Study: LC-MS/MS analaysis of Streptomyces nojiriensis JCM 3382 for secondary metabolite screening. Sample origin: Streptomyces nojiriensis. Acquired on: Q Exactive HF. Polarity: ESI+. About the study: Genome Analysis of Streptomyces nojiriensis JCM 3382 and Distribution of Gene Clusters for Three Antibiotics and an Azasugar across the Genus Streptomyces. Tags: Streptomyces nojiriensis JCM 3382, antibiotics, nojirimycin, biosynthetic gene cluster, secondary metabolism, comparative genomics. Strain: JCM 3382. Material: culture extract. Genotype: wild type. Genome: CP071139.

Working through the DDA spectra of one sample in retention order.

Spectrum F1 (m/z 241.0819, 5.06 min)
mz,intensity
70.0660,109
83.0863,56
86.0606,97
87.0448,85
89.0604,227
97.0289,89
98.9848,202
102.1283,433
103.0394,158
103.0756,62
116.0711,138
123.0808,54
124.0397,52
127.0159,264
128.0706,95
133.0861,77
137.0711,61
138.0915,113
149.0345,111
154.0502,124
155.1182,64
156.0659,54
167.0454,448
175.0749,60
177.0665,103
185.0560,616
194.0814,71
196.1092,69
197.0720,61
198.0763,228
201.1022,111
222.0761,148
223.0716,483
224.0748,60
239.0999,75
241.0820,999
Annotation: Assigned ions: 223.0716 C10H11N2O4+, 198.0763 C9H12NO4+, 185.0560 C7H9N2O4+, 167.0454 C7H7N2O3+. C10H13N2O5+; most likely C10H12N2O5 as [M+H]+. No structure assigned. Estimated probability 0.86.

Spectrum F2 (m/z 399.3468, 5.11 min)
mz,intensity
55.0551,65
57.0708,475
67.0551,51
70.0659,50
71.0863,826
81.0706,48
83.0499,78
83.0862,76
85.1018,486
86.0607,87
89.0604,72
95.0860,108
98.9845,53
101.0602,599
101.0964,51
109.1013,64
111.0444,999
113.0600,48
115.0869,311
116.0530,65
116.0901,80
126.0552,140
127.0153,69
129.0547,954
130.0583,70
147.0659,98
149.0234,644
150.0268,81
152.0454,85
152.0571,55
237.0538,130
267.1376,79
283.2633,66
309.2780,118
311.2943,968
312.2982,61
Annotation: C24H47O4+; most likely C24H46O4 as [M+H]+. No structure assigned. Class: Fatty Acyls. Estimated probability 0.97.
Candidates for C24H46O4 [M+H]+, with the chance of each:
  bis(7-methyloctyl) hexanedioate, CC(C)CCCCCCOC(=O)CCCCC(=O)OCCCCCCC(C)C, p=0.07
  6-(16-methylheptadecoxy)-6-oxohexanoic acid, CC(C)CCCCCCCCCCCCCCCOC(=O)CCCCC(=O)O, p=0.04
  6-O-(3-methylbutyl) 1-O-tridecyl hexanedioate, CCCCCCCCCCCCCOC(=O)CCCCC(=O)OCCC(C)C, p=0.03
  none of these, p=0.86

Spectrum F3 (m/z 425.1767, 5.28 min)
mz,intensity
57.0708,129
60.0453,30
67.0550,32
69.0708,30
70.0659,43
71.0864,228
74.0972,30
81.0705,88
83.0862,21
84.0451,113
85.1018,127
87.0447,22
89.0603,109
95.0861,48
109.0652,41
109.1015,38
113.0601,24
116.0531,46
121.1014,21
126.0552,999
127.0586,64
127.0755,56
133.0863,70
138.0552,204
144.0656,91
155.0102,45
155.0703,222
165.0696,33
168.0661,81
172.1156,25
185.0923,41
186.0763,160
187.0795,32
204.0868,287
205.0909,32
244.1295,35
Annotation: Assigned ions: 204.0868 C8H14NO5+, 155.0703 C8H11O3+, 126.0552 C6H8NO2+, 71.0864 C5H11+. C16H29N2O11+; most likely C16H28N2O11 as [M+H]+. No structure assigned. Estimated probability 0.98.
Candidates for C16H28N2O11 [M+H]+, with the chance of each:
  NAGOS-2, CC(=O)NC1C(O)OC(CO)C(OC2OC(CO)C(O)C(O)C2NC(C)=O)C1O, p=0.14
  GlcpNAc-(1->3)-GalpNAc, CC(=O)NC1C(OC2C(O)C(CO)OC(O)C2NC(C)=O)OC(CO)C(O)C1O, p=0.09
  CC(=O)NC1C(O)OC(COC2OC(CO)C(O)C(O)C2NC(C)=O)C(O)C1O, p=0.05
  none of these, p=0.72

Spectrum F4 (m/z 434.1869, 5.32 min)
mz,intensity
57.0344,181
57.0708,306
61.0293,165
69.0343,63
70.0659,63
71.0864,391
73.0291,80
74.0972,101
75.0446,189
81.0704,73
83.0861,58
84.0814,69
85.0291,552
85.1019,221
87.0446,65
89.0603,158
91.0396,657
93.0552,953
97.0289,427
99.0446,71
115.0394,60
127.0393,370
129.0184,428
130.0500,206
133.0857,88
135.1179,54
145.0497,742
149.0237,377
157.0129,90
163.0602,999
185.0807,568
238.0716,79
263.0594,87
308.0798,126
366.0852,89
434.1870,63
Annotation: Ion formula C15H32NO13+; adduct and structure open. Estimated probability 0.99.

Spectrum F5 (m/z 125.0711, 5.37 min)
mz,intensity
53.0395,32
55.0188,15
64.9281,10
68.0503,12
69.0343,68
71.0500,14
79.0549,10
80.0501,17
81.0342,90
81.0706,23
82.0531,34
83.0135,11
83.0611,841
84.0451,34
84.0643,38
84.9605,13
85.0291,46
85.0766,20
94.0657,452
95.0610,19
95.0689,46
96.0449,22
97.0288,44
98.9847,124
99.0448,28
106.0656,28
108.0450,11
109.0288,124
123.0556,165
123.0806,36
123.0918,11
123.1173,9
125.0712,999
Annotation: C6H9N2O+; most likely C6H8N2O as [M+H]+. No structure assigned. Estimated probability 0.90.

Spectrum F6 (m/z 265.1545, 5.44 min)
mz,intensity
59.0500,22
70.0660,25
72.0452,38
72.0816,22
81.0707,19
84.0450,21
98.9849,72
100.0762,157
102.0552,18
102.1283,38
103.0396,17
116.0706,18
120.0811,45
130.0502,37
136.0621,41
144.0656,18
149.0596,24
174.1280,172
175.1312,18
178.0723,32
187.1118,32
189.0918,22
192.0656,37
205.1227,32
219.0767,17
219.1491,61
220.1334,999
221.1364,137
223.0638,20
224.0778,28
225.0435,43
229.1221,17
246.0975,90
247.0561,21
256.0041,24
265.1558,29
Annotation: C14H21N2O3+; most likely C14H20N2O3 as [M+H]+. No structure assigned. Class: Carboxylic acids and derivatives. Estimated probability 0.94.

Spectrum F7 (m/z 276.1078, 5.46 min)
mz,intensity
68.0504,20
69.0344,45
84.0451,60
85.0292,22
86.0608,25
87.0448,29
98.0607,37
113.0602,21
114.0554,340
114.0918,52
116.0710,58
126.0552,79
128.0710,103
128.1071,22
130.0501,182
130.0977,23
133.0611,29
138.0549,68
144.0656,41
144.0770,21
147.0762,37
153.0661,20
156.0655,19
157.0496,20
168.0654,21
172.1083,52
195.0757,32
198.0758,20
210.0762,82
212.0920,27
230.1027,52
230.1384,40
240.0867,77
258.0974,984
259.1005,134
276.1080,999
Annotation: C11H18NO7+; most likely C11H17NO7 as [M+H]+. No structure assigned. Estimated probability 0.81.

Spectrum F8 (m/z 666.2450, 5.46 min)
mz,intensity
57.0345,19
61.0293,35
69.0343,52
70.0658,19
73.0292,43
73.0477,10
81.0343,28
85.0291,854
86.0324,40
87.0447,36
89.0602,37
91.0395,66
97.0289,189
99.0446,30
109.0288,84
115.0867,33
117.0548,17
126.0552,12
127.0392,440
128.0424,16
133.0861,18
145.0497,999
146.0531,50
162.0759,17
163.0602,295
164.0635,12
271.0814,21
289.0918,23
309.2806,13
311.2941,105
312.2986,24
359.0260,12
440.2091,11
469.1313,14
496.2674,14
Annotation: C24H44NO20+; most likely C24H40O20 as [M+NH4]+. No structure assigned. Class: Organooxygen compounds. Estimated probability 0.96.
Candidates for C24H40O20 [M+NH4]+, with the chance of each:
  Cyclotetraglucose, OCC1OC2OCC3OC(OC4C(O)C(CO)OC(OCC5OC(OC(C1O)C2O)C(O)C(O)C5O)C4O)C(O)C(O)C3O, p=0.07
  OC1C2COC3OC(COC4OC(COC5OC(COC(O2)C(O)C1O)C(O)C(O)C5O)C(O)C(O)C4O)C(O)C(O)C3O, p=0.05
  none of these, p=0.88
